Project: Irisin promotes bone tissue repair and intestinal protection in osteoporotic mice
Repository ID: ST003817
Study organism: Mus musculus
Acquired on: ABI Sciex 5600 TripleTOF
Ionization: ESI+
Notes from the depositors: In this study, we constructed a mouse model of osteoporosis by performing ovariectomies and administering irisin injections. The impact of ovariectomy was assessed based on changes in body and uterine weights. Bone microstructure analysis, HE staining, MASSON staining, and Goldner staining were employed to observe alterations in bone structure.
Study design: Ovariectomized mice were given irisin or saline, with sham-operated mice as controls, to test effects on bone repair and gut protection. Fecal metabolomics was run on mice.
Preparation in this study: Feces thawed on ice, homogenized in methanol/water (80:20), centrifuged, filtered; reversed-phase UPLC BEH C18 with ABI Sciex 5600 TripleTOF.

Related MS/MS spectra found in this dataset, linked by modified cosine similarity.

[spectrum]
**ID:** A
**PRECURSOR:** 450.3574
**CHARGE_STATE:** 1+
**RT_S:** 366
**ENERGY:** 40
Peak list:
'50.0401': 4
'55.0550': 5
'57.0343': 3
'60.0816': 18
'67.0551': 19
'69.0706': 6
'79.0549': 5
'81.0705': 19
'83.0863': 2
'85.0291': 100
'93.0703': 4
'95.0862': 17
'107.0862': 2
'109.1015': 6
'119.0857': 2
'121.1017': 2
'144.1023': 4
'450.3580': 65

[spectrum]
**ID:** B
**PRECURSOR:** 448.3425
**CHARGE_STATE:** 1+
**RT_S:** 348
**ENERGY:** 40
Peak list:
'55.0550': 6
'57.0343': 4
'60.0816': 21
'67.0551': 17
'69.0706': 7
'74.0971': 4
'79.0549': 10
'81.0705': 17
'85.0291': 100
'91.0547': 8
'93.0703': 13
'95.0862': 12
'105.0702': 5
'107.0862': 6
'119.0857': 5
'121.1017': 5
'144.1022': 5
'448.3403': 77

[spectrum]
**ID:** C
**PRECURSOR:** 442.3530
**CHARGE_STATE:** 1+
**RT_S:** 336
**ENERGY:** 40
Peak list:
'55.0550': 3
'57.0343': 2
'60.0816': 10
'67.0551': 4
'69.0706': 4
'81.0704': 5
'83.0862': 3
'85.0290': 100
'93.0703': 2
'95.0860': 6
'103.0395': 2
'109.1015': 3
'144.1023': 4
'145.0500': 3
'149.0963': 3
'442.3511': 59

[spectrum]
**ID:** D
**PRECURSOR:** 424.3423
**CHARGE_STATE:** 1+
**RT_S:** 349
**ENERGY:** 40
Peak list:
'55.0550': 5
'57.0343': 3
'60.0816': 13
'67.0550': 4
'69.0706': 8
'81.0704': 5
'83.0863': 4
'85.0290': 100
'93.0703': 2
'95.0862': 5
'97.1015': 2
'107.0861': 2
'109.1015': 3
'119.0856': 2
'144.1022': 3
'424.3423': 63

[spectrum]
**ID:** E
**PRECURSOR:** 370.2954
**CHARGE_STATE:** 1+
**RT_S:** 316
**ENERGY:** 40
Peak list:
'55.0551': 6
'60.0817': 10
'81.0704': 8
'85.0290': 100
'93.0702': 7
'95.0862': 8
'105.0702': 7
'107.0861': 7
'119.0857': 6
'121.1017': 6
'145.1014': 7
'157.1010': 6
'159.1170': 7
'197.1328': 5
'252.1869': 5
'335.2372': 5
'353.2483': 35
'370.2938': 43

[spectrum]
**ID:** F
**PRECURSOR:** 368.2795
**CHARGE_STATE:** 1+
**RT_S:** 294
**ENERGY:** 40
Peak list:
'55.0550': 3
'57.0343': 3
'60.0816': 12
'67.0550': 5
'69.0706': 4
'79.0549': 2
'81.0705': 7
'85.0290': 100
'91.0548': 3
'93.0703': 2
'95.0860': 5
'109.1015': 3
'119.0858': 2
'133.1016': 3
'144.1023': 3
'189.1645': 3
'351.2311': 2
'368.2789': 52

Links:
B to A: +2.0149, +H2
E to B: +78.0471, +C6H6
F to A: +82.0779, +C6H10
D to A: +26.0151, +C2H2
F to C: +74.0735, +C4H10O

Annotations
B: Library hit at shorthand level: CAR 20:4 | C27H45NO4 | [M+H]+. Belongs to acylcarnitine.
A: The ion is C27H48NO4+. Class: Fatty Acyls. Confidence 1.00.
E: Assigned ions: 95.0862 C7H11+, 85.0290 C4H5O2+, 60.0817 C3H10N+. CAR 14:1, C21H39NO4, [M+H]+; acylcarnitine by its class-specific fragments. Double-bond position and branching are not determined.
F: Fragments are those of a acylcarnitine. Mass fits CAR 14:2, C21H37NO4, as [M+H]+.
D: The ion is C25H46NO4+. Class: Fatty Acyls.
C: Lipid: CAR 18:1;O (C25H47NO5, [M+H]+).
